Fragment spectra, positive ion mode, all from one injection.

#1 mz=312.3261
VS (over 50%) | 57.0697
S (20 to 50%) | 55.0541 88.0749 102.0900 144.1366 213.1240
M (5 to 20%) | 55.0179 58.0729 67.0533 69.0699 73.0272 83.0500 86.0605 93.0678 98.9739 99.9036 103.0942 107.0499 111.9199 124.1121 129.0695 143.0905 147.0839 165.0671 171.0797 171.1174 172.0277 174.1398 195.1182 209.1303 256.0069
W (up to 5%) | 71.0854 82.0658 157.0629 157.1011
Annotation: Ion formula C20H42NO+; adduct and structure open. tR 467 s.
Ranked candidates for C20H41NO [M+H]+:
Icosanamide, CCCCCCCCCCCCCCCCCCCC(N)=O (0.12)
4-hexadecylmorpholine, CCCCCCCCCCCCCCCCN1CCOCC1 (0.05)
not listed (0.83)
Assigned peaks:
124.1121 = C8H14N+
102.0900 = C5H12NO+
88.0749 = C4H10NO+
86.0605 = C4H8NO+
69.0699 = C5H9+
67.0533 = C5H7+
57.0697 = C4H9+
55.0541 = C4H7+
55.0179 = C3H3O+

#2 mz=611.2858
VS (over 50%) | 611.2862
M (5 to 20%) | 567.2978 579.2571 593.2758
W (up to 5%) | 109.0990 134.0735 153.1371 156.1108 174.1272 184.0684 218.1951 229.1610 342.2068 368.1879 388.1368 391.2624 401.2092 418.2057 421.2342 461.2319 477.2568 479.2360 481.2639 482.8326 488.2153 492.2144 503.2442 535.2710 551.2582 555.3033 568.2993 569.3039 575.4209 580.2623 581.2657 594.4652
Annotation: Ion formula C35H39N4O6+; adduct and structure open. Class: Tetrapyrroles and derivatives. tR 406 s.
Ranked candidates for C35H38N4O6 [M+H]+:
CCC1c2cc3[nH]c4c(c3C)C(=O)C(C(=O)OC)c4c3nc(cc4[nH]c(cc(n2)C1C)c(C(C)=O)c4C)C(C)C3CCC(=O)O (0.37)
C=Cc1c(C)c2cc3nc(c(CC(=O)OC)c4nc(cc5[nH]c(cc1[nH]2)c(C)c5CC)C(C)=C4C(=O)O)C(CCC(=O)O)C3C (0.06)
CCc1c2[nH]c(c1C)C=C1NC(=C3c4[nH]c(c(C)c4C(=O)C3C(=O)OC)C=c3[nH]c(c(C=O)c3CC)=C2)C(CCC(=O)O)C1C (0.04)
not listed (0.53)
Assigned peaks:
611.2862 = precursor
593.2758 = C35H37N4O5+
579.2571 = C34H35N4O5+
535.2710 = C33H35N4O3+
503.2442 = C32H31N4O2+
492.2144 = C32H30NO4+
488.2153 = C28H30N3O5+
401.2092 = C27H29O3+
391.2624 = C27H35O2+
368.1879 = C25H24N2O+•
342.2068 = C21H28NO3+
174.1272 = C12H16N+
153.1371 = C9H17N2+

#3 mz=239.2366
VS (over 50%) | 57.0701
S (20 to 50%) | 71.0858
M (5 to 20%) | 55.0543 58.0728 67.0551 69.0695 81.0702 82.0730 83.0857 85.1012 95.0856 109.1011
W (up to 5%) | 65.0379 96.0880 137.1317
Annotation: Ion formula C16H31O+; adduct and structure open. Class: Fatty Acyls. tR 374 s.
Assigned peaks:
109.1011 = C8H13+
95.0856 = C7H11+
85.1012 = C6H13+
83.0857 = C6H11+
81.0702 = C6H9+
71.0858 = C5H11+
69.0695 = C5H9+
57.0701 = C4H9+
55.0543 = C4H7+

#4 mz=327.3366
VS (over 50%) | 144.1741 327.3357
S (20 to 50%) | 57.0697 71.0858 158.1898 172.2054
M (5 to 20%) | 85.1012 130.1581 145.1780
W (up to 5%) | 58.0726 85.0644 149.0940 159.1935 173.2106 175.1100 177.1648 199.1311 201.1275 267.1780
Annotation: C20H43N2O+; most likely C20H42N2O as [M+H]+. No structure assigned. tR 435 s.
Ranked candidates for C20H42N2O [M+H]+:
1-decyl-3-nonylurea, CCCCCCCCCCNC(=O)NCCCCCCCCC (0.09)
1-octyl-3-undecylurea, CCCCCCCCCCCNC(=O)NCCCCCCCC (0.05)
not listed (0.86)
Assigned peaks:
327.3357 = precursor
172.2054 = C11H26N+
158.1898 = C10H24N+
144.1741 = C9H22N+
130.1581 = C8H20N+
85.1012 = C6H13+
85.0644 = C5H9O+
71.0858 = C5H11+
57.0697 = C4H9+

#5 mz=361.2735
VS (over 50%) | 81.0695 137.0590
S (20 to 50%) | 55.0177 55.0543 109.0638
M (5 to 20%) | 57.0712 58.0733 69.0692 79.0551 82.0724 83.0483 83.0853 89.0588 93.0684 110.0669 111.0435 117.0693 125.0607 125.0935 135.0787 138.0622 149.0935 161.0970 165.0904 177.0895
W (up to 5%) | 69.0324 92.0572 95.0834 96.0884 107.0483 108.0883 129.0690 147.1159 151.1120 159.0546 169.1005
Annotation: Ion formula C23H37O3+; adduct and structure open. tR 381 s.
Ranked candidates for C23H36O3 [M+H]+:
COC1=CC(O)C(CC=C(C)CCC=C(C)CCC=C(C)C)C(C)C1=O (0.13)
Cc1cc(O)c(CCC(C)CCC2(C)C(C)CCC(=O)C2C)c(O)c1C (0.04)
not listed (0.83)
Assigned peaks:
177.0895 = C11H13O2+
169.1005 = C13H13+
165.0904 = C10H13O2+
147.1159 = C11H15+
137.0590 = C8H9O2+
117.0693 = C9H9+
111.0435 = C6H7O2+
109.0638 = C7H9O+
83.0853 = C6H11+
83.0483 = C5H7O+
81.0695 = C6H9+
69.0692 = C5H9+
55.0543 = C4H7+
55.0177 = C3H3O+

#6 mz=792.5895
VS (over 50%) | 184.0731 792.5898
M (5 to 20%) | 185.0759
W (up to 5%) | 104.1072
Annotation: [M+H]+ of PC O-38:6, C46H82NO7P (rule-based lipid annotation). Sum composition; the individual chains are not resolved. tR 466 s.
Assigned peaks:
792.5898 = precursor
184.0731 = C5H15NO4P+

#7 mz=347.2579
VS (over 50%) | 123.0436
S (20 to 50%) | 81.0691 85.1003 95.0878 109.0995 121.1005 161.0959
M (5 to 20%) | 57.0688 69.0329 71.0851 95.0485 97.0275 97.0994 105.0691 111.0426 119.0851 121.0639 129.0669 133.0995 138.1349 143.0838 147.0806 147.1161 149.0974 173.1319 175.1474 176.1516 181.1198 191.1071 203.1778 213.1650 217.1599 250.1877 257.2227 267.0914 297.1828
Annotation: Ion formula C22H35O3+; adduct and structure open. tR 353 s.
Assigned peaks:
203.1778 = C15H23+
175.1474 = C13H19+
173.1319 = C13H17+
161.0959 = C11H13O+
147.1161 = C11H15+
147.0806 = C10H11O+
123.0436 = C7H7O2+
121.1005 = C9H13+
121.0639 = C8H9O+
119.0851 = C9H11+
111.0426 = C6H7O2+
105.0691 = C8H9+
97.0275 = C5H5O2+
95.0485 = C6H7O+
85.1003 = C6H13+
81.0691 = C6H9+
71.0851 = C5H11+
69.0329 = C4H5O+
57.0688 = C4H9+

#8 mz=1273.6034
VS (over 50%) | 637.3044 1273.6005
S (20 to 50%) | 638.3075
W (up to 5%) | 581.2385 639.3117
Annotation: No annotation. tR 423 s.

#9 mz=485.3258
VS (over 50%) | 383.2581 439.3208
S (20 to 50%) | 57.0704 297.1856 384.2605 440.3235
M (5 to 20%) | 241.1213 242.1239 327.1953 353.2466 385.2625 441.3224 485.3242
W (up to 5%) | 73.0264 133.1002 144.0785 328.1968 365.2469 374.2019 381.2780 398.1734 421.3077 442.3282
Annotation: Ion formula C30H45O5+; adduct and structure open. tR 443 s.
Assigned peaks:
485.3242 = precursor
439.3208 = C29H43O3+
383.2581 = C25H35O3+
353.2466 = C24H33O2+
327.1953 = C21H27O3+
241.1213 = C16H17O2+
133.1002 = C10H13+
57.0704 = C4H9+

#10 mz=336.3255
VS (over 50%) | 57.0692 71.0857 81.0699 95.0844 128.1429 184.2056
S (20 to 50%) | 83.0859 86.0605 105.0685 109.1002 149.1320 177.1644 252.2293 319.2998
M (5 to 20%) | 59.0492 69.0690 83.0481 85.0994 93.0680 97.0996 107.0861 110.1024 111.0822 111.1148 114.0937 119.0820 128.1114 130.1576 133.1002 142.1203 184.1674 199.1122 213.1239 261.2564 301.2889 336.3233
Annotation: Ion formula probably C22H42NO+. tR 479 s.
Assigned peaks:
336.3233 = precursor
319.2998 = C22H39O+
301.2889 = C22H37+
261.2564 = C19H33+
184.2056 = C12H26N+
149.1320 = C11H17+
133.1002 = C10H13+
130.1576 = C8H20N+
128.1429 = C8H18N+
109.1002 = C8H13+
107.0861 = C8H11+
105.0685 = C8H9+
95.0844 = C7H11+
86.0605 = C4H8NO+
83.0859 = C6H11+
83.0481 = C5H7O+
81.0699 = C6H9+
71.0857 = C5H11+
69.0690 = C5H9+
59.0492 = C3H7O+
57.0692 = C4H9+

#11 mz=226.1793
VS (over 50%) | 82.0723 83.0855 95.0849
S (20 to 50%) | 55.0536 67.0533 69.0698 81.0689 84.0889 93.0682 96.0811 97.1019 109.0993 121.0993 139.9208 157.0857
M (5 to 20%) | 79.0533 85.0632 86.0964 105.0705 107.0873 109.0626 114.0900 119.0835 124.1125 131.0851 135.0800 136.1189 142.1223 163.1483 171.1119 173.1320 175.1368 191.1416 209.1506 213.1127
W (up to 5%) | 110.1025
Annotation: Ion formula C13H24NO2+; adduct and structure open. tR 428 s.
Assigned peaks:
191.1416 = C13H19O+
173.1320 = C13H17+
163.1483 = C12H19+
131.0851 = C10H11+
95.0849 = C7H11+
83.0855 = C6H11+
81.0689 = C6H9+
79.0533 = C6H7+
69.0698 = C5H9+
67.0533 = C5H7+
55.0536 = C4H7+

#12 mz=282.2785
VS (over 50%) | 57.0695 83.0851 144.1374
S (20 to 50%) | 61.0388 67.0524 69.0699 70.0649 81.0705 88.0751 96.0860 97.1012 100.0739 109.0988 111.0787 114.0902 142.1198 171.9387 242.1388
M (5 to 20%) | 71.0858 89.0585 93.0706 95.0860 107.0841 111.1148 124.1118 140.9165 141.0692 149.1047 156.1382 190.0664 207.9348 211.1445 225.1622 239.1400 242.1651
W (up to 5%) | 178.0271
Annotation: Ion formula C18H36NO+; adduct and structure open. tR 387 s.
Assigned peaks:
156.1382 = C9H18NO+
144.1374 = C8H18NO+
124.1118 = C8H14N+
114.0902 = C6H12NO+
97.1012 = C7H13+
95.0860 = C7H11+
88.0751 = C4H10NO+
83.0851 = C6H11+
81.0705 = C6H9+
71.0858 = C5H11+
70.0649 = C4H8N+
69.0699 = C5H9+
57.0695 = C4H9+

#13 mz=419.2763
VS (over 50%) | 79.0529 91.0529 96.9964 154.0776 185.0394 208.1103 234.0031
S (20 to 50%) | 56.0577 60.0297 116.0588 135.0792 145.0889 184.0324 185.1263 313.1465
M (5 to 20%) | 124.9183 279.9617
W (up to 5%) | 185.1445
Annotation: No annotation. tR 356 s.

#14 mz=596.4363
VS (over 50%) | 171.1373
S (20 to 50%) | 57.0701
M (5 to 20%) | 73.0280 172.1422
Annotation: C30H62NO10+; most likely C30H58O10 as [M+NH4]+. No structure assigned. tR 370 s.
Ranked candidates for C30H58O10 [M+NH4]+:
CCCCC(CC)C(=O)OCCOCCOCCOCCOCCOCCOCCOC(=O)C(CC)CCCC (0.31)
not listed (0.69)
Assigned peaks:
171.1373 = C10H19O2+
73.0280 = C3H5O2+
57.0701 = C4H9+

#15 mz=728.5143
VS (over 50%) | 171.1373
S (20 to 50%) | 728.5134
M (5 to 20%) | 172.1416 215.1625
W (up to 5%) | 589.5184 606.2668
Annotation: C36H74NO13+; most likely C36H70O13 as [M+NH4]+. No structure assigned. tR 346 s.
Ranked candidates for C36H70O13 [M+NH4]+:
CCCCCCCC(=O)OCCOCCOCCOCCOCCOCCOCCOCCOCCOCCOC(=O)CCCCCCC (0.45)
CCCCCCCC(=O)OCCOCCOCCOCCOCCOCCOCCOCCOCCOCCOC(=O)C(CC)CCCC (0.15)
CCCCC(CC)C(=O)OCCOCCOCCOCCOCCOCCOCCOCCOCCOCCOC(=O)C(CC)CCCC (0.04)
not listed (0.36)
Assigned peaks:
728.5134 = precursor
215.1625 = C12H23O3+
171.1373 = C10H19O2+

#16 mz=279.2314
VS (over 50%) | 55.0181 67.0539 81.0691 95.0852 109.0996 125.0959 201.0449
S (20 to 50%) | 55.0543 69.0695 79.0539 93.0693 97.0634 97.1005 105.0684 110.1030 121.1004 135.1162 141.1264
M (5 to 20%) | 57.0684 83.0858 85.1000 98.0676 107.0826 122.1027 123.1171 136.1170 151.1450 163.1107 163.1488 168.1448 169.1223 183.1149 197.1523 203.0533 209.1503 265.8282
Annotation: Ion formula C18H31O2+; adduct and structure open. tR 385 s.
Assigned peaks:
197.1523 = C12H21O2+
169.1223 = C10H17O2+
163.1107 = C11H15O+
141.1264 = C9H17O+
135.1162 = C10H15+
125.0959 = C8H13O+
123.1171 = C9H15+
121.1004 = C9H13+
97.1005 = C7H13+
95.0852 = C7H11+
93.0693 = C7H9+
85.1000 = C6H13+
83.0858 = C6H11+
81.0691 = C6H9+
79.0539 = C6H7+
69.0695 = C5H9+
67.0539 = C5H7+
55.0543 = C4H7+
55.0181 = C3H3O+

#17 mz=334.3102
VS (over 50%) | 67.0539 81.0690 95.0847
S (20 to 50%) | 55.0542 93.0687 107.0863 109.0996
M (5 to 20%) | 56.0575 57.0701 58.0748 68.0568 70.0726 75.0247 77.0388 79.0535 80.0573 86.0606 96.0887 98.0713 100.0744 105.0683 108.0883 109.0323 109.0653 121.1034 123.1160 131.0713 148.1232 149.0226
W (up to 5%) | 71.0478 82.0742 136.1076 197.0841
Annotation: Ion formula C22H40NO+; adduct and structure open. tR 427 s.
Assigned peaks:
123.1160 = C9H15+
109.0653 = C7H9O+
100.0744 = C5H10NO+
95.0847 = C7H11+
93.0687 = C7H9+
86.0606 = C4H8NO+
81.0690 = C6H9+
79.0535 = C6H7+
77.0388 = C6H5+
67.0539 = C5H7+
57.0701 = C4H9+
55.0542 = C4H7+

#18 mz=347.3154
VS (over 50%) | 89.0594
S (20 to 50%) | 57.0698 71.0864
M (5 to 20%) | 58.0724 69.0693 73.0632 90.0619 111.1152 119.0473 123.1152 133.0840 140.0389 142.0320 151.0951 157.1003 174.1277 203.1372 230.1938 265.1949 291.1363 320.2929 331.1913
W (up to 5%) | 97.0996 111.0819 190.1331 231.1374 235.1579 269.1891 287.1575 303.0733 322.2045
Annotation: C20H43O4+; most likely C20H42O4 as [M+H]+. No structure assigned. Class: Organooxygen compounds. tR 395 s.
Ranked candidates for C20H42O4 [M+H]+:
2-[2-(2-tetradecoxyethoxy)ethoxy]ethanol, CCCCCCCCCCCCCCOCCOCCOCCO (0.38)
not listed (0.62)
Assigned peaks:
151.0951 = C6H15O4+
69.0693 = C5H9+
57.0698 = C4H9+

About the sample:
Organism or sample type: Tunicata
Acquired on: 6545 Q-TOF LC/MS
Preparation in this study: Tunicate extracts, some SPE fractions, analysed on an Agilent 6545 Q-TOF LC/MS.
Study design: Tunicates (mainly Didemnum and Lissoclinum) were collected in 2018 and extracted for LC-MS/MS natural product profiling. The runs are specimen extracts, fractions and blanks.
Material: tunicate
Method: Agilent 6545 Q-TOF LC/MS
Study: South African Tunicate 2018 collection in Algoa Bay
